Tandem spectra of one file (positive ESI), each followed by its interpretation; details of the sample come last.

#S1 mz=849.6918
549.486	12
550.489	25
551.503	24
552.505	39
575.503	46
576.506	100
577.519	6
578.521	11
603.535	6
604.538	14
Tentative composition C53H94NaO6+. Eluted at 11.9 min.

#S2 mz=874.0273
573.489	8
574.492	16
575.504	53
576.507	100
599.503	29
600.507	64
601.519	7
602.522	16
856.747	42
No confident match or formula. Eluted at 12.2 min.

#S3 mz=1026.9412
599.503	14	C39H67O4+
603.535	4	C39H71O4+
627.537	3	C41H71O4+
715.660	8	C47H87O4+
717.674	3	C47H89O4+
727.657	3	C48H87O4+
729.676	30	C48H89O4+
968.870	3	C62H114NO6+ loss of C4H10
1009.919	10	C66H121O6+ loss of NH3
1026.943	100	C66H124NO6+ precursor
C66H124NO6+; most likely C66H120O6 as [M+NH4]+. No structure assigned. Class: Glycerolipids. Eluted at 11.5 min.

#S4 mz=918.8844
575.505	14
603.534	17
617.587	12	C41H77O3+
619.565	13	C40H75O4+
619.602	42	C41H79O3+
621.619	100	C41H81O3+
645.618	56	C43H81O3+
879.744	37
883.771	6
901.861	15	C59H113O5+ loss of NH3
Tentative composition C59H116NO5+. Eluted at 11.5 min.

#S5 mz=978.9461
579.536	9	C37H71O4+
593.555	4
629.553	2
649.610	3	C42H81O4+
663.620	2
677.646	15	C44H85O4+
691.660	5	C45H87O4+
705.678	23	C46H89O4+
961.813	5
978.940	100	C62H124NO6+ precursor
triacylglycerol; TG 59:0; C62H120O6; [M+NH4]+. Eluted at 12.0 min.

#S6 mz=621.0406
146.874	5
232.983	14
324.907	23
342.916	4
427.013	100
445.023	9
603.030	54	C17H19BrF3N6O10+ loss of H2O
621.042	89	C17H21BrF3N6O11+ precursor
Formula only (level 4): ion C17H21BrF3N6O11+; adduct uncertain. Eluted at 12.9 min.

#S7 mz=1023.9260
195.037	5
599.502	3	C37H68NaO4+
600.501	1
601.518	20
602.518	3
603.532	16
829.726	12
883.776	2	C55H104NaO6+ loss of C10H20
963.730	1
1023.928	100	C65H124NaO6+ precursor
Tentative composition C65H124NaO6+. Eluted at 12.2 min.

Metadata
Source given for the study: Homo sapiens/Rattus norvegicus
Method: QTOF positive mode
Dataset: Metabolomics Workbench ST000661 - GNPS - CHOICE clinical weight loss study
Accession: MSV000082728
